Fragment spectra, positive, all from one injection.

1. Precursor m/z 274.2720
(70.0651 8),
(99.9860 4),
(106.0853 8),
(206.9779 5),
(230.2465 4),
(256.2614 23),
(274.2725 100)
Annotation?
Likely formula C16H35NO2 ([M+H]+, ion C16H36NO2+). RT = 5.2 min.
Annotated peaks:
- 70.0651 C4H8N+
- 106.0853 C4H12NO2+
- 230.2465 C14H32NO+ loss of C2H4O
- 256.2614 C16H34NO+ loss of H2O
- 274.2725 C16H36NO2+ precursor
Structure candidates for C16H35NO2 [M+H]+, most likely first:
- Lauryldiethanolamine, CCCCCCCCCCCCN(CCO)CCO: 0.48
- other: 0.52

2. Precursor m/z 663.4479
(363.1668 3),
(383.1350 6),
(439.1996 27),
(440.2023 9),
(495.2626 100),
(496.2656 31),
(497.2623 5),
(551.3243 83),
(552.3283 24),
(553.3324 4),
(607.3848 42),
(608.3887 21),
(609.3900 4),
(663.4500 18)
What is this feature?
Putatively Tris(2,4-di-tert-butylphenyl)phosphate (C42H63O4P, [M+H]+): CC(C)(C)c1ccc(OP(=O)(Oc2ccc(C(C)(C)C)cc2C(C)(C)C)Oc2ccc(C(C)(C)C)cc2C(C)(C)C)c(C(C)(C)C)c1. RT = 10.4 min.
Annotated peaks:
- 439.1996 C26H32O4P+
- 495.2626 C30H40O4P+
- 551.3243 C34H48O4P+
- 663.4500 C42H64O4P+ precursor

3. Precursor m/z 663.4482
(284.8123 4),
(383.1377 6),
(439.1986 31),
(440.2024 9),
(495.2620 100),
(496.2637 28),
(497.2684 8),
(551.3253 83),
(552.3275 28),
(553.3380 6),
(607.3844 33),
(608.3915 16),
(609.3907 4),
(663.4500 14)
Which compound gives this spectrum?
Ion formula C42H64O4P+; adduct and structure open. RT = 10.4 min.
Annotated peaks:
- 383.1377 C22H24O4P+
- 439.1986 C26H32O4P+
- 495.2620 C30H40O4P+
- 551.3253 C34H48O4P+
- 553.3380 C34H50O4P+
- 607.3844 C38H56O4P+ loss of C4H8
- 663.4500 C42H64O4P+ precursor

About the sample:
Acquired on: impact
Run type: blank
